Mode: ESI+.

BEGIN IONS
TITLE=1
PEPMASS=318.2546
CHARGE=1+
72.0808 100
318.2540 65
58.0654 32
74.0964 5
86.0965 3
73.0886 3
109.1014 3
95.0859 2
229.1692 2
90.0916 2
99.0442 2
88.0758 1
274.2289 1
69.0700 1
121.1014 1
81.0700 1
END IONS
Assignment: Ion formula C19H32N3O+; adduct and structure open. tR 7.1 min.
Assigned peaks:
- 58.0654 C3H8N+
- 72.0808 C4H10N+
- 74.0964 C4H12N+
- 318.2540 C19H32N3O+ (precursor)

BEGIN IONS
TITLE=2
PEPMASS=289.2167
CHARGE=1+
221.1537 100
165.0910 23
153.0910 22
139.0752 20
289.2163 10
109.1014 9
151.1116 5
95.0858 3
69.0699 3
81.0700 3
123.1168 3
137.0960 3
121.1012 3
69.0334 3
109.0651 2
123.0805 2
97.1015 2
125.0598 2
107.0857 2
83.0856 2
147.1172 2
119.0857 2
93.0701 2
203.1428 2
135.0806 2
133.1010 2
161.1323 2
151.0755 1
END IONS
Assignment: Ion formula C19H29O2+; adduct and structure open. tR 7.2 min.
Assigned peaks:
- 109.1014 C8H13+ (C11H16O2 lost)
- 139.0752 C8H11O2+ (C11H18 lost)
- 151.1116 C10H15O+ (C9H14O lost)
- 153.0910 C9H13O2+ (C10H16 lost)
- 165.0910 C10H13O2+ (C9H16 lost)
- 221.1537 C14H21O2+ (C5H8 lost)
- 289.2163 C19H29O2+ (precursor)

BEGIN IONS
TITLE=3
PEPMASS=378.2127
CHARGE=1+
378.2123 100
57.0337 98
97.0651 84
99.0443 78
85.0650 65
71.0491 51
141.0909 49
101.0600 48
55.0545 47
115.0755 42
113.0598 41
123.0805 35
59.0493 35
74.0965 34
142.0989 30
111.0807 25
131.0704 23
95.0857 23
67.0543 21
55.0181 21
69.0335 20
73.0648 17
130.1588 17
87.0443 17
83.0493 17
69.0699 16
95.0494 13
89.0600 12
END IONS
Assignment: Ion formula C17H32NO8+; adduct and structure open. tR 7.3 min.
Assigned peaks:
- 55.0181 C3H3O+
- 55.0545 C4H7+
- 57.0337 C3H5O+
- 59.0493 C3H7O+
- 67.0543 C5H7+
- 69.0335 C4H5O+
- 69.0699 C5H9+
- 71.0491 C4H7O+
- 73.0648 C4H9O+
- 83.0493 C5H7O+
- 85.0650 C5H9O+
- 87.0443 C4H7O2+
- 89.0600 C4H9O2+
- 95.0494 C6H7O+
- 95.0857 C7H11+
- 97.0651 C6H9O+
- 99.0443 C5H7O2+
- 101.0600 C5H9O2+
- 111.0807 C7H11O+
- 113.0598 C6H9O2+
- 115.0755 C6H11O2+
- 123.0805 C8H11O+
- 131.0704 C6H11O3+
- 141.0909 C8H13O2+
- 378.2123 C17H32NO8+ (precursor)

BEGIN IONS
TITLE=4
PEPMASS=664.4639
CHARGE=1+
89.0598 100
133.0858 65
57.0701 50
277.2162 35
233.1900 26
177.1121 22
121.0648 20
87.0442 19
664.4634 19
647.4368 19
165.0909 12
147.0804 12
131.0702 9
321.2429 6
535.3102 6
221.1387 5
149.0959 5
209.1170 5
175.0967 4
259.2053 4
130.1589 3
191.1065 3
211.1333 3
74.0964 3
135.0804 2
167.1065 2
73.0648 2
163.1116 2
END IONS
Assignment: Level 3: related to the [M+NH4]+ ion of Nonoxynol-9, CCCCCCCCCc1ccc(OCCOCCOCCOCCOCCOCCOCCOCCOCCO)cc1, with +CH2O (+30.0106 Da). Ion C34H66NO11+, neutral C34H62O11. The formula is firmer than the structure. tR 7.3 min.
Assigned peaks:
- 57.0701 C4H9+
- 87.0442 C4H7O2+
- 89.0598 C4H9O2+
- 121.0648 C8H9O+
- 131.0702 C6H11O3+
- 133.0858 C6H13O3+
- 135.0804 C9H11O+
- 147.0804 C10H11O+
- 149.0959 C10H13O+
- 163.1116 C11H15O+
- 165.0909 C10H13O2+
- 175.0967 C8H15O4+
- 177.1121 C8H17O4+
- 191.1065 C12H15O2+
- 209.1170 C12H17O3+
- 211.1333 C12H19O3+
- 221.1387 C10H21O5+
- 277.2162 C18H29O2+
- 321.2429 C20H33O3+
- 647.4368 C34H63O11+ (NH3 lost)
- 664.4634 C34H66NO11+ (precursor)

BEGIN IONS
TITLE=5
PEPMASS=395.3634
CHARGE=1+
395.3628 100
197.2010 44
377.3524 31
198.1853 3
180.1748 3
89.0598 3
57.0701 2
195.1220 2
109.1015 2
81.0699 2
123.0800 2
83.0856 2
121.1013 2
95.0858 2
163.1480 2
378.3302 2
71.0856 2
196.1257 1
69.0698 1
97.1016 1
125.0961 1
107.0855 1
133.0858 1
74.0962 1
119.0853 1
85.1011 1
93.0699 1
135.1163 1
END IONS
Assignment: Ion formula probably C24H47N2O2+. tR 7.3 min.
Assigned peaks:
- 57.0701 C4H9+
- 81.0699 C6H9+
- 83.0856 C6H11+
- 109.1015 C8H13+
- 123.0800 C8H11O+
- 180.1748 C12H22N+
- 197.2010 C12H25N2+ (C12H22O2 lost)
- 198.1853 C12H24NO+ (C12H23NO lost)
- 377.3524 C24H45N2O+ (H2O lost)
- 395.3628 C24H47N2O2+ (precursor)

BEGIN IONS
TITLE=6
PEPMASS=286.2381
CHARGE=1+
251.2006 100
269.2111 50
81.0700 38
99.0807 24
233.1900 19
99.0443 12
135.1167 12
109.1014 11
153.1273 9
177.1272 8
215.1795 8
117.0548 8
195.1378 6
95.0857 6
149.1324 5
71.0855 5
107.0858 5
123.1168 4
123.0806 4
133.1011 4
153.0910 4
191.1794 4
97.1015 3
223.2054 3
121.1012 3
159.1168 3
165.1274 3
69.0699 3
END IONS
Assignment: Ion formula C16H32NO3+; adduct and structure open. tR 7.4 min.
Assigned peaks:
- 71.0855 C5H11+
- 81.0700 C6H9+
- 95.0857 C7H11+ (C9H21NO3 lost)
- 99.0443 C5H7O2+ (C11H25NO lost)
- 99.0807 C6H11O+ (C10H21NO2 lost)
- 107.0858 C8H11+ (C8H21NO3 lost)
- 109.1014 C8H13+ (C8H19NO3 lost)
- 117.0548 C5H9O3+ (C11H23N lost)
- 123.0806 C8H11O+ (C8H21NO2 lost)
- 123.1168 C9H15+ (C7H17NO3 lost)
- 133.1011 C10H13+ (C6H19NO3 lost)
- 135.1167 C10H15+ (C6H17NO3 lost)
- 149.1324 C11H17+ (C5H15NO3 lost)
- 153.1273 C10H17O+ (C6H15NO2 lost)
- 215.1795 C16H23+ (H9NO3 lost)
- 233.1900 C16H25O+ (2 H2O + NH3 lost)
- 251.2006 C16H27O2+ (H2O + NH3 lost)
- 269.2111 C16H29O3+ (NH3 lost)

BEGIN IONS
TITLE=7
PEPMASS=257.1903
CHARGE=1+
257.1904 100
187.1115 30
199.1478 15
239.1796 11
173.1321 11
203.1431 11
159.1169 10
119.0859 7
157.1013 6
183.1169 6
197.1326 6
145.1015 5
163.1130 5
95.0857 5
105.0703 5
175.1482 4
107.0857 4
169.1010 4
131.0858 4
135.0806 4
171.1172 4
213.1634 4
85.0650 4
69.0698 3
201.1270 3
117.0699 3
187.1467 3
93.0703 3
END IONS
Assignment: Ion formula C18H25O+; adduct and structure open. tR 7.4 min.
Assigned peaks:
- 69.0698 C5H9+ (C13H16O lost)
- 85.0650 C5H9O+ (C13H16 lost)
- 93.0703 C7H9+ (C11H16O lost)
- 95.0857 C7H11+ (C11H14O lost)
- 105.0703 C8H9+ (C10H16O lost)
- 107.0857 C8H11+ (C10H14O lost)
- 117.0699 C9H9+ (C9H16O lost)
- 119.0859 C9H11+ (C9H14O lost)
- 131.0858 C10H11+ (C8H14O lost)
- 135.0806 C9H11O+ (C9H14 lost)
- 145.1015 C11H13+ (C7H12O lost)
- 157.1013 C12H13+ (C6H12O lost)
- 159.1169 C12H15+ (C6H10O lost)
- 169.1010 C13H13+ (C5H12O lost)
- 171.1172 C13H15+ (C5H10O lost)
- 173.1321 C13H17+ (C5H8O lost)
- 175.1482 C13H19+ (C5H6O lost)
- 183.1169 C14H15+ (C4H10O lost)
- 187.1115 C13H15O+ (C5H10 lost)
- 197.1326 C15H17+ (C3H8O lost)
- 199.1478 C15H19+ (C3H6O lost)
- 201.1270 C14H17O+ (C4H8 lost)
- 203.1431 C14H19O+ (C4H6 lost)
- 213.1634 C16H21+ (C2H4O lost)
- 239.1796 C18H23+ (H2O lost)
- 257.1904 C18H25O+ (precursor)

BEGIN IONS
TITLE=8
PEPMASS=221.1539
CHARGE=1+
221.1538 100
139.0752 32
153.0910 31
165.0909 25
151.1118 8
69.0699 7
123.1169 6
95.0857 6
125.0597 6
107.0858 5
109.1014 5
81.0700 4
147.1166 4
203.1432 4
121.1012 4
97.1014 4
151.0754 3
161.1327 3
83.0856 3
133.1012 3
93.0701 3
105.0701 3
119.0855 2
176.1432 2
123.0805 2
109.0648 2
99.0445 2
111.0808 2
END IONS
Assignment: Ion formula C14H21O2+; adduct and structure open. tR 7.5 min.
Assigned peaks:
- 69.0699 C5H9+ (C9H12O2 lost)
- 81.0700 C6H9+ (C8H12O2 lost)
- 83.0856 C6H11+ (C8H10O2 lost)
- 93.0701 C7H9+ (C7H12O2 lost)
- 95.0857 C7H11+ (C7H10O2 lost)
- 97.1014 C7H13+ (C7H8O2 lost)
- 99.0445 C5H7O2+ (C9H14 lost)
- 105.0701 C8H9+ (C6H12O2 lost)
- 107.0858 C8H11+ (C6H10O2 lost)
- 109.0648 C7H9O+ (C7H12O lost)
- 109.1014 C8H13+ (C6H8O2 lost)
- 111.0808 C7H11O+ (C7H10O lost)
- 119.0855 C9H11+ (C5H10O2 lost)
- 121.1012 C9H13+ (C5H8O2 lost)
- 123.0805 C8H11O+ (C6H10O lost)
- 123.1169 C9H15+ (C5H6O2 lost)
- 125.0597 C7H9O2+ (C7H12 lost)
- 133.1012 C10H13+ (C4H8O2 lost)
- 139.0752 C8H11O2+ (C6H10 lost)
- 147.1166 C11H15+ (C3H6O2 lost)
- 151.0754 C9H11O2+ (C5H10 lost)
- 151.1118 C10H15O+ (C4H6O lost)
- 153.0910 C9H13O2+ (C5H8 lost)
- 161.1327 C12H17+ (C2H4O2 lost)
- 165.0909 C10H13O2+ (C4H8 lost)
- 203.1432 C14H19O+ (H2O lost)
- 221.1538 C14H21O2+ (precursor)

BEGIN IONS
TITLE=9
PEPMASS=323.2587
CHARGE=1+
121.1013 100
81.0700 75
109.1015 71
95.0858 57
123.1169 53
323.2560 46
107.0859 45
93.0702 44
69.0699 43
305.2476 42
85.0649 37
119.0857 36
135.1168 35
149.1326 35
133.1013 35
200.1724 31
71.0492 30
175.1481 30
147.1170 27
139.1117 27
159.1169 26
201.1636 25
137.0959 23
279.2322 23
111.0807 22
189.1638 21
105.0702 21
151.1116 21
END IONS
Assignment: Ion formula C20H35O3+; adduct and structure open. tR 7.5 min.
Assigned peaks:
- 69.0699 C5H9+
- 71.0492 C4H7O+
- 81.0700 C6H9+
- 85.0649 C5H9O+
- 93.0702 C7H9+
- 95.0858 C7H11+
- 105.0702 C8H9+
- 107.0859 C8H11+
- 109.1015 C8H13+
- 111.0807 C7H11O+
- 119.0857 C9H11+
- 121.1013 C9H13+
- 123.1169 C9H15+
- 133.1013 C10H13+ (C10H22O3 lost)
- 135.1168 C10H15+ (C10H20O3 lost)
- 137.0959 C9H13O+ (C11H22O2 lost)
- 139.1117 C9H15O+ (C11H20O2 lost)
- 147.1170 C11H15+ (C9H20O3 lost)
- 149.1326 C11H17+ (C9H18O3 lost)
- 151.1116 C10H15O+ (C10H20O2 lost)
- 159.1169 C12H15+ (C8H20O3 lost)
- 175.1481 C13H19+ (C7H16O3 lost)
- 189.1638 C14H21+ (C6H14O3 lost)
- 279.2322 C18H31O2+ (C2H4O lost)
- 305.2476 C20H33O2+ (H2O lost)
- 323.2560 C20H35O3+ (precursor)

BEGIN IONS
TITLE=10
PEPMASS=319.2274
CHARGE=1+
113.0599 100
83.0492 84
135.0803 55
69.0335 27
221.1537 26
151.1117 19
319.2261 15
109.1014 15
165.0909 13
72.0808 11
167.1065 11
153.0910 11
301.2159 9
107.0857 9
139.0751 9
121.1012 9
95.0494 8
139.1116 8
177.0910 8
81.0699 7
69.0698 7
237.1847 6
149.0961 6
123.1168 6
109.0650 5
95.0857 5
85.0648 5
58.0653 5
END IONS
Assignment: Ion formula C20H31O3+; adduct and structure open. Likely class: Prenol lipids. tR 7.6 min.
Assigned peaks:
- 69.0335 C4H5O+
- 69.0698 C5H9+
- 81.0699 C6H9+
- 83.0492 C5H7O+
- 85.0648 C5H9O+
- 95.0494 C6H7O+
- 95.0857 C7H11+
- 107.0857 C8H11+
- 109.0650 C7H9O+
- 109.1014 C8H13+
- 113.0599 C6H9O2+
- 121.1012 C9H13+ (C11H18O3 lost)
- 123.1168 C9H15+ (C11H16O3 lost)
- 135.0803 C9H11O+ (C11H20O2 lost)
- 139.0751 C8H11O2+ (C12H20O lost)
- 139.1116 C9H15O+ (C11H16O2 lost)
- 149.0961 C10H13O+ (C10H18O2 lost)
- 151.1117 C10H15O+ (C10H16O2 lost)
- 153.0910 C9H13O2+ (C11H18O lost)
- 165.0909 C10H13O2+ (C10H18O lost)
- 167.1065 C10H15O2+ (C10H16O lost)
- 177.0910 C11H13O2+ (C9H18O lost)
- 221.1537 C14H21O2+ (C6H10O lost)
- 237.1847 C15H25O2+ (C5H6O lost)
- 301.2159 C20H29O2+ (H2O lost)
- 319.2261 C20H31O3+ (precursor)

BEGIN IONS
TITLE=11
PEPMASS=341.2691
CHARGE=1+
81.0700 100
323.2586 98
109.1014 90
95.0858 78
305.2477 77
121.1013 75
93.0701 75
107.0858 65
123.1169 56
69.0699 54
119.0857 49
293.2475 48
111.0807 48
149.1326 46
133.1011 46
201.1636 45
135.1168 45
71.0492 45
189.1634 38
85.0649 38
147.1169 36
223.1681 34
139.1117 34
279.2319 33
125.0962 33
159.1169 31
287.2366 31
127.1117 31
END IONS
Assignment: Ion formula C20H37O4+; adduct and structure open. tR 7.6 min.
Assigned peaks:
- 69.0699 C5H9+
- 71.0492 C4H7O+
- 81.0700 C6H9+
- 85.0649 C5H9O+
- 93.0701 C7H9+
- 95.0858 C7H11+
- 107.0858 C8H11+
- 109.1014 C8H13+
- 111.0807 C7H11O+
- 119.0857 C9H11+
- 121.1013 C9H13+
- 123.1169 C9H15+
- 125.0962 C8H13O+
- 127.1117 C8H15O+
- 133.1011 C10H13+
- 135.1168 C10H15+
- 139.1117 C9H15O+
- 147.1169 C11H15+ (C9H22O4 lost)
- 149.1326 C11H17+ (C9H20O4 lost)
- 159.1169 C12H15+ (C8H22O4 lost)
- 279.2319 C18H31O2+ (C2H6O2 lost)
- 287.2366 C20H31O+ (3 H2O lost)
- 293.2475 C19H33O2+ (CH4O2 lost)
- 305.2477 C20H33O2+ (2 H2O lost)
- 323.2586 C20H35O3+ (H2O lost)

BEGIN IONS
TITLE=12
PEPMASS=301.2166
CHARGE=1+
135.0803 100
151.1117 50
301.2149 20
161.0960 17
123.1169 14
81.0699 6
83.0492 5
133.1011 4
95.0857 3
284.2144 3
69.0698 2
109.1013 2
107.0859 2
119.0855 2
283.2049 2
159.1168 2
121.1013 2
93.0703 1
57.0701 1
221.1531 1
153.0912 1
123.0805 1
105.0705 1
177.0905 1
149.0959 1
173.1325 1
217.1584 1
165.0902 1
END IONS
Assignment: Ion formula C20H29O2+; adduct and structure open. tR 7.6 min.
Assigned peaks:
- 81.0699 C6H9+
- 83.0492 C5H7O+
- 123.1169 C9H15+ (C11H14O2 lost)
- 135.0803 C9H11O+ (C11H18O lost)
- 151.1117 C10H15O+ (C10H14O lost)
- 161.0960 C11H13O+ (C9H16O lost)
- 301.2149 C20H29O2+ (precursor)

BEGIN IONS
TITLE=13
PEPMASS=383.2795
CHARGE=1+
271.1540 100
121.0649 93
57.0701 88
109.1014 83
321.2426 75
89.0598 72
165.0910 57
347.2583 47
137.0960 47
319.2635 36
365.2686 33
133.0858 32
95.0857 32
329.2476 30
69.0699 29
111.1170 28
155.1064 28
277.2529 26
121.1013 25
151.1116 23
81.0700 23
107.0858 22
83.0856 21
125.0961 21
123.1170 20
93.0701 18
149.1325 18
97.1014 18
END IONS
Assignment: Ion formula C22H39O5+; adduct and structure open. tR 7.6 min.
Assigned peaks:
- 57.0701 C4H9+
- 69.0699 C5H9+
- 81.0700 C6H9+
- 83.0856 C6H11+
- 93.0701 C7H9+
- 95.0857 C7H11+
- 97.1014 C7H13+
- 107.0858 C8H11+
- 109.1014 C8H13+
- 111.1170 C8H15+
- 121.0649 C8H9O+
- 121.1013 C9H13+
- 123.1170 C9H15+
- 125.0961 C8H13O+
- 137.0960 C9H13O+
- 149.1325 C11H17+
- 151.1116 C10H15O+
- 155.1064 C9H15O2+
- 165.0910 C10H13O2+
- 271.1540 C14H23O5+ (C8H16 lost)
- 277.2529 C19H33O+ (C3H6O4 lost)
- 319.2635 C21H35O2+ (CH2O2 + H2O lost)
- 321.2426 C20H33O3+ (C2H6O2 lost)
- 329.2476 C22H33O2+ (3 H2O lost)
- 347.2583 C22H35O3+ (2 H2O lost)
- 365.2686 C22H37O4+ (H2O lost)

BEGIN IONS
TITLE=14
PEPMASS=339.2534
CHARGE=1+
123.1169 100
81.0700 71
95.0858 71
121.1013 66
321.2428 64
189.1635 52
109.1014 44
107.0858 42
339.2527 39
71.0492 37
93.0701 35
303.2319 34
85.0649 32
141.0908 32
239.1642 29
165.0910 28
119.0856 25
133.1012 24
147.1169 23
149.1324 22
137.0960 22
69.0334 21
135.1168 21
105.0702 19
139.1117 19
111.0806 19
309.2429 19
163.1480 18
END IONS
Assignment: Likely formula C20H34O4 ([M+H]+, ion C20H35O4+). tR 7.7 min.
Assigned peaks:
- 69.0334 C4H5O+
- 71.0492 C4H7O+
- 81.0700 C6H9+
- 85.0649 C5H9O+
- 93.0701 C7H9+
- 95.0858 C7H11+
- 105.0702 C8H9+
- 107.0858 C8H11+
- 109.1014 C8H13+
- 111.0806 C7H11O+
- 119.0856 C9H11+
- 121.1013 C9H13+
- 123.1169 C9H15+
- 133.1012 C10H13+
- 135.1168 C10H15+
- 137.0960 C9H13O+
- 139.1117 C9H15O+
- 141.0908 C8H13O2+ (C12H22O2 lost)
- 147.1169 C11H15+ (C9H20O4 lost)
- 149.1324 C11H17+ (C9H18O4 lost)
- 163.1480 C12H19+ (C8H16O4 lost)
- 165.0910 C10H13O2+ (C10H22O2 lost)
- 189.1635 C14H21+ (C6H14O4 lost)
- 239.1642 C14H23O3+ (C6H12O lost)
- 303.2319 C20H31O2+ (2 H2O lost)
- 309.2429 C19H33O3+ (CH2O lost)
- 321.2428 C20H33O3+ (H2O lost)
- 339.2527 C20H35O4+ (precursor)

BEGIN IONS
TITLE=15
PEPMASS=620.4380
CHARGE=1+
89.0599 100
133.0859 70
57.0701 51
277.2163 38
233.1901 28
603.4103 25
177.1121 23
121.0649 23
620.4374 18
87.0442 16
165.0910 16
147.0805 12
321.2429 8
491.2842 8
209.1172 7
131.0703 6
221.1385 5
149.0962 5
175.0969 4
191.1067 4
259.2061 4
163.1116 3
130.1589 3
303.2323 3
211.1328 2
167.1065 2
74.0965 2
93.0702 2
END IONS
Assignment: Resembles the [M+NH4]+ spectrum of Nonoxynol-9 (CCCCCCCCCc1ccc(OCCOCCOCCOCCOCCOCCOCCOCCOCCO)cc1, m/z 634.4525); the precursor differs by -CH2. Likely C32H58O10, observed as [M+NH4]+. Likely change: one CH2 fewer (demethylated form or lower homolog). The formula is firmer than the structure. tR 7.7 min.
Assigned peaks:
- 57.0701 C4H9+
- 87.0442 C4H7O2+
- 89.0599 C4H9O2+
- 93.0702 C7H9+
- 121.0649 C8H9O+
- 131.0703 C6H11O3+
- 133.0859 C6H13O3+
- 147.0805 C10H11O+
- 149.0962 C10H13O+
- 163.1116 C11H15O+
- 165.0910 C10H13O2+
- 175.0969 C8H15O4+
- 177.1121 C8H17O4+
- 191.1067 C12H15O2+
- 209.1172 C12H17O3+
- 211.1328 C12H19O3+
- 221.1385 C10H21O5+
- 233.1901 C16H25O+
- 259.2061 C18H27O+
- 277.2163 C18H29O2+
- 321.2429 C20H33O3+
- 491.2842 C24H43O10+ (C8H19N lost)
- 603.4103 C32H59O10+ (NH3 lost)
- 620.4374 C32H62NO10+ (precursor)

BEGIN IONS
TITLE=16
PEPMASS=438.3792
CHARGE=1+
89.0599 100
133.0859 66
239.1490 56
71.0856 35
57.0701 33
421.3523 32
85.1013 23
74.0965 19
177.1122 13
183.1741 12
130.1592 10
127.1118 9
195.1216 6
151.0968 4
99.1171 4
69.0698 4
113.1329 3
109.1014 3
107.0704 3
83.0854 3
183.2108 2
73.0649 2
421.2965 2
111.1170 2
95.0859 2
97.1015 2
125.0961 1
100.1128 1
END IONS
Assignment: Likely formula C23H48O6 ([M+NH4]+, ion C23H52NO6+). Likely class: Organooxygen compounds. tR 7.8 min.
Assigned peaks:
- 57.0701 C4H9+
- 71.0856 C5H11+
- 85.1013 C6H13+
- 127.1118 C8H15O+
- 151.0968 C6H15O4+
- 183.1741 C12H23O+
- 239.1490 C10H23O6+ (C13H29N lost)
- 421.3523 C23H49O6+ (NH3 lost)
Chance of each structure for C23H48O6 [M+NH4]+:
- 2-[2-[2-[2-(2-tridecoxyethoxy)ethoxy]ethoxy]ethoxy]ethanol, CCCCCCCCCCCCCOCCOCCOCCOCCOCCO 30%
- none of these 70%

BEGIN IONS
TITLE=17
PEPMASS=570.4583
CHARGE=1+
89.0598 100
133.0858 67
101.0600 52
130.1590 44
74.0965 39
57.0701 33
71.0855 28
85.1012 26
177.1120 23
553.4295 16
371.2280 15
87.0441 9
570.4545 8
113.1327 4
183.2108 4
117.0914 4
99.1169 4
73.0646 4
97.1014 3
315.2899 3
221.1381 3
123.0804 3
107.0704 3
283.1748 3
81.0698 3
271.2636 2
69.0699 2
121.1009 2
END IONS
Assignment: Ion formula C29H64NO9+; adduct and structure open. tR 7.8 min.
Assigned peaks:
- 57.0701 C4H9+
- 71.0855 C5H11+
- 85.1012 C6H13+
- 87.0441 C4H7O2+
- 89.0598 C4H9O2+
- 99.1169 C7H15+
- 101.0600 C5H9O2+
- 113.1327 C8H17+
- 117.0914 C6H13O2+
- 133.0858 C6H13O3+
- 177.1120 C8H17O4+
- 183.2108 C13H27+
- 371.2280 C16H35O9+ (C13H29N lost)
- 553.4295 C29H61O9+ (NH3 lost)
- 570.4545 C29H64NO9+ (precursor)

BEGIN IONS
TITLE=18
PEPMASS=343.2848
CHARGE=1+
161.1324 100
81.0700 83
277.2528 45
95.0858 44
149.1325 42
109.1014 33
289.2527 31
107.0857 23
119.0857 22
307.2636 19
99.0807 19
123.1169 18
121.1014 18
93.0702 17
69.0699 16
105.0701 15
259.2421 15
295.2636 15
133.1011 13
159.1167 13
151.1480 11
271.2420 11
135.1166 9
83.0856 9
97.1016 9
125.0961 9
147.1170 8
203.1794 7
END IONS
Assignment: Likely formula C20H38O4 ([M+H]+, ion C20H39O4+). tR 7.8 min.
Assigned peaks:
- 69.0699 C5H9+
- 81.0700 C6H9+
- 83.0856 C6H11+
- 93.0702 C7H9+
- 95.0858 C7H11+
- 97.1016 C7H13+
- 99.0807 C6H11O+
- 105.0701 C8H9+
- 107.0857 C8H11+
- 109.1014 C8H13+
- 119.0857 C9H11+
- 121.1014 C9H13+
- 123.1169 C9H15+
- 125.0961 C8H13O+
- 133.1011 C10H13+
- 135.1166 C10H15+
- 147.1170 C11H15+ (C9H24O4 lost)
- 149.1325 C11H17+ (C9H22O4 lost)
- 151.1480 C11H19+ (C9H20O4 lost)
- 159.1167 C12H15+ (C8H24O4 lost)
- 161.1324 C12H17+ (C8H22O4 lost)
- 259.2421 C19H31+ (CH8O4 lost)
- 271.2420 C20H31+ (H8O4 lost)
- 277.2528 C19H33O+ (CH6O3 lost)
- 289.2527 C20H33O+ (3 H2O lost)
- 295.2636 C19H35O2+ (CH4O2 lost)
- 307.2636 C20H35O2+ (2 H2O lost)

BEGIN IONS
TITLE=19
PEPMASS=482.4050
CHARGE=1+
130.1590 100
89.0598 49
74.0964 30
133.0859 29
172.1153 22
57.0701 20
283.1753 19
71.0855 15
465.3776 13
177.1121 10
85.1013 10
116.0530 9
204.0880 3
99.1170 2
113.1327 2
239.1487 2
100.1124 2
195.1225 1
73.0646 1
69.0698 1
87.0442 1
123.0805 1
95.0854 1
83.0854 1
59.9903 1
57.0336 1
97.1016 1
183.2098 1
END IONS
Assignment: Ion formula C25H56NO7+; adduct and structure open. Likely class: Organooxygen compounds. tR 7.9 min.
Assigned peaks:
- 57.0701 C4H9+
- 71.0855 C5H11+
- 85.1013 C6H13+
- 283.1753 C12H27O7+ (C13H29N lost)
- 465.3776 C25H53O7+ (NH3 lost)

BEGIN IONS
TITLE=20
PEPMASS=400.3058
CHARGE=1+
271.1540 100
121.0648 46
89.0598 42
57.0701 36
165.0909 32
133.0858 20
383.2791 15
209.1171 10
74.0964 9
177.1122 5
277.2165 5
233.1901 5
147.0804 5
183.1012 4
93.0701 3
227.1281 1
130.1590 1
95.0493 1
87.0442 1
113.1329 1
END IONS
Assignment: Ion formula C22H42NO5+; adduct and structure open. Likely class: Benzene and substituted derivatives. tR 7.9 min.
Assigned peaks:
- 57.0701 C4H9+
- 121.0648 C8H9O+
- 147.0804 C10H11O+
- 165.0909 C10H13O2+
- 209.1171 C12H17O3+ (C10H25NO2 lost)
- 271.1540 C14H23O5+ (C8H19N lost)
- 383.2791 C22H39O5+ (NH3 lost)

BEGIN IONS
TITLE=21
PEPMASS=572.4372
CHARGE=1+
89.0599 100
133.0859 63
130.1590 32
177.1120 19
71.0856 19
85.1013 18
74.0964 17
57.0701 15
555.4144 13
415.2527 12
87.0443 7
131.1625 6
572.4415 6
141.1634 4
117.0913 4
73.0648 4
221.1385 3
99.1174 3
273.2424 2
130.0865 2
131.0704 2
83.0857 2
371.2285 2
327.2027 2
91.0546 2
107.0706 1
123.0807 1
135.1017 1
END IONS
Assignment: Ion formula C28H62NO10+; adduct and structure open. Likely class: Organooxygen compounds. tR 8.0 min.
Assigned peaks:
- 57.0701 C4H9+
- 71.0856 C5H11+
- 85.1013 C6H13+
- 87.0443 C4H7O2+
- 89.0599 C4H9O2+
- 133.0859 C6H13O3+
- 177.1120 C8H17O4+
- 415.2527 C18H39O10+ (C10H23N lost)
- 572.4415 C28H62NO10+ (precursor)

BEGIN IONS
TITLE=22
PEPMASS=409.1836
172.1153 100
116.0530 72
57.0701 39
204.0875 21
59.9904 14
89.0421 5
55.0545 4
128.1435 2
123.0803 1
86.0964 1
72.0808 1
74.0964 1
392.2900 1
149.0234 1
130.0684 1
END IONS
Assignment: No annotation. tR 8.0 min.

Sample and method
Species named by the depositors: Cyanobacteria
Instrument: Q Exactive
Study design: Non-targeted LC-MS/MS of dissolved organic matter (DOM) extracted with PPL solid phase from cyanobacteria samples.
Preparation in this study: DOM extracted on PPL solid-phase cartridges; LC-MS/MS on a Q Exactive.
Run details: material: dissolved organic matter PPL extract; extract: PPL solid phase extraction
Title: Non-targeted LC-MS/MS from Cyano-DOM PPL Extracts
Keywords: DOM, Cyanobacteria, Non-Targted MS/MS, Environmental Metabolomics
